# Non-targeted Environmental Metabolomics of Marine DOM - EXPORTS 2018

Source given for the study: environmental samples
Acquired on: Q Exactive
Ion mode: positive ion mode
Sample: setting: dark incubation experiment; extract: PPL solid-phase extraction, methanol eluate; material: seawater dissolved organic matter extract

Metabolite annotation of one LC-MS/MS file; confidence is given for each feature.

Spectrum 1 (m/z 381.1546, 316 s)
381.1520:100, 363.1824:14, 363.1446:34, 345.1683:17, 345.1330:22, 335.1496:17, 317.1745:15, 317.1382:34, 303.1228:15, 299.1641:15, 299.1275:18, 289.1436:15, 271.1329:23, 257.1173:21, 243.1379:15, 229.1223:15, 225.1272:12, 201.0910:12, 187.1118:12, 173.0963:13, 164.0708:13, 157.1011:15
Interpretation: No annotation.

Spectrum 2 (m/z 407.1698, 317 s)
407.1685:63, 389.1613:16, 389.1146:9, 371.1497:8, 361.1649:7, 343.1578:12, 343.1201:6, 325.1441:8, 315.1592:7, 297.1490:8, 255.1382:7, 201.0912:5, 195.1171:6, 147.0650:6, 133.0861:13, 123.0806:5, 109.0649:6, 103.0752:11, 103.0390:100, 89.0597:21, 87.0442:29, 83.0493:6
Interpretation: C21H27O8+; most likely C21H26O8 as [M+H]+. No structure assigned. Estimated probability 0.85.

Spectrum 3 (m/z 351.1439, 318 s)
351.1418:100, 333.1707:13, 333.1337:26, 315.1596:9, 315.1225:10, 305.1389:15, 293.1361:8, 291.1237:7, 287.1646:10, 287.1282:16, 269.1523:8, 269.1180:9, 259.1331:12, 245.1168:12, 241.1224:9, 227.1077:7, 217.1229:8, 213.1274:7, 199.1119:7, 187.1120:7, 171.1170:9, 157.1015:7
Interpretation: No confident match or formula.

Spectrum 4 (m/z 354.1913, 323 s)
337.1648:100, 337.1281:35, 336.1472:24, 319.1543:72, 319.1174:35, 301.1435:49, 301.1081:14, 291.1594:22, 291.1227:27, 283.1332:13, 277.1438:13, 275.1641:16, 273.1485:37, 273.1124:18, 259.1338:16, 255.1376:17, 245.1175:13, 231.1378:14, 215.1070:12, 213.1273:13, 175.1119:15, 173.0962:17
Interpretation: C18H28NO6+; most likely C18H24O6 as [M+NH4]+. No structure assigned. Estimated probability 0.98.

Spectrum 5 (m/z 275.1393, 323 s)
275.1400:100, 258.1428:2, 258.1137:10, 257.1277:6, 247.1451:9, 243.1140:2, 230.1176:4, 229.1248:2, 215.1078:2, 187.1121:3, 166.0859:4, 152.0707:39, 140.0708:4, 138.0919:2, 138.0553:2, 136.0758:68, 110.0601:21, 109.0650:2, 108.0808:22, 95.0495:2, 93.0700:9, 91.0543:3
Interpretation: Assigned ions: 152.0707 C8H10NO2+, 136.0758 C8H10NO+. C15H19N2O3+; most likely C15H18N2O3 as [M+H]+. No structure assigned. Estimated probability 0.96.

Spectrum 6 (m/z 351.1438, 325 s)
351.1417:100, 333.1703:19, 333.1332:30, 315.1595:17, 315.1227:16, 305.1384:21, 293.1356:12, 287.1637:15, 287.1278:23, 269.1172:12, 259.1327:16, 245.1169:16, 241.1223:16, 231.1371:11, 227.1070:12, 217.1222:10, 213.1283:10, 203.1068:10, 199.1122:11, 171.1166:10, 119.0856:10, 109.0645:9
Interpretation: No confident match or formula.

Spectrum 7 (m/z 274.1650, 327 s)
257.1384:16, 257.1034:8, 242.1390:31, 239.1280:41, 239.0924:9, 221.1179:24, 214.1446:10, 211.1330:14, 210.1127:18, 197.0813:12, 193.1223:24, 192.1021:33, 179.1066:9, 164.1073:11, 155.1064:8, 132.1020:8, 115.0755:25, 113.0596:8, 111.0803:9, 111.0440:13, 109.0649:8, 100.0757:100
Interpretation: Ion formula C13H24NO5+; adduct and structure open. Estimated probability 0.99.

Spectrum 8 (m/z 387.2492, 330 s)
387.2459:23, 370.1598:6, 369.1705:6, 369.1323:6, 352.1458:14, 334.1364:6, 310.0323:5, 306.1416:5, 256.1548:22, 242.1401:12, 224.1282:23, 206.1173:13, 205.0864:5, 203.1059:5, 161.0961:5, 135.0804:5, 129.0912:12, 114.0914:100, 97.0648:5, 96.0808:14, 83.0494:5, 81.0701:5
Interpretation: Peaks explained: 256.1548 C13H22NO4+, 224.1282 C12H18NO3+, 114.0914 C6H12NO+. C19H35N2O6+; most likely C19H34N2O6 as [M+H]+. No structure assigned. Estimated probability 0.93.

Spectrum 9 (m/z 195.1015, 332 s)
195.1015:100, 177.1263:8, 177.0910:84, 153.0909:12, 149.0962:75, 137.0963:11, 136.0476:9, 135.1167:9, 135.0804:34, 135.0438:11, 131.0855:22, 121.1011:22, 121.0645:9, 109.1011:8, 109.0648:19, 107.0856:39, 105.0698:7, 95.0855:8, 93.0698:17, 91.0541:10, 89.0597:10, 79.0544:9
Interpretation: Main product ions: 177.0910 C11H13O2+, 149.0962 C10H13O+, 135.0804 C9H11O+, 131.0855 C10H11+, 121.1011 C9H13+, 107.0856 C8H11+. C11H15O3+; most likely C11H14O3 as [M+H]+. No structure assigned. Estimated probability 0.92.
Structure candidates for C11H14O3 [M+H]+, most likely first: Dehydrololiolide, (R)-, CC1(C)CC(=O)CC2(C)OC(=O)C=C12, p=0.27; not listed, p=0.73

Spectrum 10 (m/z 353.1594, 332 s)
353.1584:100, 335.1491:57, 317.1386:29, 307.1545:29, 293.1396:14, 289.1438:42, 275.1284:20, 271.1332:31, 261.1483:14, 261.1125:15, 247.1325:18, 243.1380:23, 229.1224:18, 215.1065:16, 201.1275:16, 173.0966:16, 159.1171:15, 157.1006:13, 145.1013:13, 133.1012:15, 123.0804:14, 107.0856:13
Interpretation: Fragment formulas: 335.1491 C18H23O6+, 317.1386 C18H21O5+, 307.1545 C17H23O5+, 289.1438 C17H21O4+, 271.1332 C17H19O3+, 243.1380 C16H19O2+. Ion formula C18H25O7+; adduct and structure open. Estimated probability 1.00.

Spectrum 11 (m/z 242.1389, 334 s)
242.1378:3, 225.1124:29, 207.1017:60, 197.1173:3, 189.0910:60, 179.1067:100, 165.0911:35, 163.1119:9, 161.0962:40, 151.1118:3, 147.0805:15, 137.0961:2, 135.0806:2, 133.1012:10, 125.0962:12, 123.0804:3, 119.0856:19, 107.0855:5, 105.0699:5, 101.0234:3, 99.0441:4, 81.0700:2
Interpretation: Fragments: 189.0910 C12H13O2+, 179.1067 C11H15O2+. Ion formula C12H20NO4+; adduct and structure open. Estimated probability 1.00.

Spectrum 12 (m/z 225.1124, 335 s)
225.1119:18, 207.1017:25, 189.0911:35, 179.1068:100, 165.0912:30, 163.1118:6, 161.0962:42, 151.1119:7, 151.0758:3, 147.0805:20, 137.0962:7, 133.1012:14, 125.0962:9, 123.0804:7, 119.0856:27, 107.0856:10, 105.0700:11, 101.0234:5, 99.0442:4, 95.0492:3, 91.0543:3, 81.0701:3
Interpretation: Main product ions: 189.0911 C12H13O2+, 179.1068 C11H15O2+, 161.0962 C11H13O+. Ion formula C12H17O4+; adduct and structure open. Estimated probability 1.00.

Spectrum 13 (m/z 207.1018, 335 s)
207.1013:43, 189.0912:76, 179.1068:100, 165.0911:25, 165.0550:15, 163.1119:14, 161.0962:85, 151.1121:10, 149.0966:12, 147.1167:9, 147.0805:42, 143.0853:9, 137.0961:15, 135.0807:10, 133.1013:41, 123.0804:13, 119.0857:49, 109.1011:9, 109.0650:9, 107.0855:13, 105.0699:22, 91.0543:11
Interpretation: Main product ions: 179.1068 C11H15O2+, 161.0962 C11H13O+. Ion formula C12H15O3+; adduct and structure open. Estimated probability 1.00.

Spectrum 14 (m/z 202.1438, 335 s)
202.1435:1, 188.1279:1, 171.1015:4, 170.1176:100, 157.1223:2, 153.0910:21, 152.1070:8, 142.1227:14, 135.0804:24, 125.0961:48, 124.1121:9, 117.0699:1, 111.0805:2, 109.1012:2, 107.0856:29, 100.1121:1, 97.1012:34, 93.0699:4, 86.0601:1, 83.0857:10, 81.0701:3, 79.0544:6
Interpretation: Peaks explained: 170.1176 C9H16NO2+, 153.0910 C9H13O2+, 135.0804 C9H11O+, 125.0961 C8H13O+, 107.0856 C8H11+, 97.1012 C7H13+. Ion formula C10H20NO3+; adduct and structure open. Likely class: Fatty Acyls. Estimated probability 1.00.

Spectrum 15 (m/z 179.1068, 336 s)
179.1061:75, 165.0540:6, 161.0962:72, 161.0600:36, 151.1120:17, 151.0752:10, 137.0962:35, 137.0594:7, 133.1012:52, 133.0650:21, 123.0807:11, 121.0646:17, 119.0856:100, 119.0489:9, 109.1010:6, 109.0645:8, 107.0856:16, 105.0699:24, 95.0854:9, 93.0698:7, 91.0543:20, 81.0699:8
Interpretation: Peaks explained: 161.0962 C11H13O+, 119.0856 C9H11+. Ion formula C11H15O2+; adduct and structure open. Estimated probability 1.00.

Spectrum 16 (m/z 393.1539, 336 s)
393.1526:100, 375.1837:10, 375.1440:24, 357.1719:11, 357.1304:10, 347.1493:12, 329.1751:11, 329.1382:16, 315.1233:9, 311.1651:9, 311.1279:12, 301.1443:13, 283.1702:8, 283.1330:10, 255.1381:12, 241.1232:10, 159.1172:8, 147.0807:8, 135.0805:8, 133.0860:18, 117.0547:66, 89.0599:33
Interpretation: Assigned ions: 117.0547 C5H9O3+, 89.0599 C4H9O2+. C20H25O8+; most likely C20H24O8 as [M+H]+. No structure assigned. Estimated probability 0.84.

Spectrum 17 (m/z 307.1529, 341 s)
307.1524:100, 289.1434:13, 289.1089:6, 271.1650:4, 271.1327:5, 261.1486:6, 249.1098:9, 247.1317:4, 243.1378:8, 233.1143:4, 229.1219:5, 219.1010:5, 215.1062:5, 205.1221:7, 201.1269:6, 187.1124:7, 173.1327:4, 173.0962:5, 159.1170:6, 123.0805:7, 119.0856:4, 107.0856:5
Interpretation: Ion formula C17H23O5+; adduct and structure open. May be an in-source fragment. Estimated probability 0.95.

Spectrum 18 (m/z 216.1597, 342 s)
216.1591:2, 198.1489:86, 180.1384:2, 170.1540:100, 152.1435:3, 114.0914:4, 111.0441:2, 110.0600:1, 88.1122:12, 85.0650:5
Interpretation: Main product ions: 198.1489 C11H20NO2+, 170.1540 C10H20NO+, 88.1122 C5H14N+. C11H22NO3+; most likely C11H21NO3 as [M+H]+. No structure assigned. Estimated probability 1.00.
Structure candidates for C11H21NO3 [M+H]+, most likely first: 6-oxo-6-(pentylamino)hexanoic acid, CCCCCNC(=O)CCCCC(=O)O, p=0.39; 6-(3-methylbutylamino)-6-oxohexanoic acid, CC(C)CCNC(=O)CCCCC(=O)O, p=0.19; 6-(2-methylbutylamino)-6-oxohexanoic acid, CCC(C)CNC(=O)CCCCC(=O)O, p=0.09; not listed, p=0.33

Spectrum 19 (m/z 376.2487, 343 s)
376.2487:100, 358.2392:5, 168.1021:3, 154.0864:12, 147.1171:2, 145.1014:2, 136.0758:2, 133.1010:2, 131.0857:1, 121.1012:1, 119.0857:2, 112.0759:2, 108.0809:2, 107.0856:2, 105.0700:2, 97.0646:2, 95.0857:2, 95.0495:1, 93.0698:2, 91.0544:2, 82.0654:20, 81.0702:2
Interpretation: Main product ions: 168.1021 C9H14NO2+, 154.0864 C8H12NO2+, 119.0857 C9H11+, 112.0759 C6H10NO+, 93.0698 C7H9+, 82.0654 C5H8N+. Ion formula C22H34NO4+; adduct and structure open. Estimated probability 1.00.

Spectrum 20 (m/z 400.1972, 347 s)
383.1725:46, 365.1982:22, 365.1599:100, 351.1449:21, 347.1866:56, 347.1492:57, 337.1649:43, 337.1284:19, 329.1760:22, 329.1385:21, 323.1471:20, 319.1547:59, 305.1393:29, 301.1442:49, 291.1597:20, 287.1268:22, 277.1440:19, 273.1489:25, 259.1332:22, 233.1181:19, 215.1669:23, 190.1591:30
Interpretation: Main product ions: 365.1599 C19H25O7+, 347.1492 C19H23O6+, 319.1547 C18H23O5+, 301.1442 C18H21O4+. Ion formula C19H30NO8+; adduct and structure open. Estimated probability 0.99.
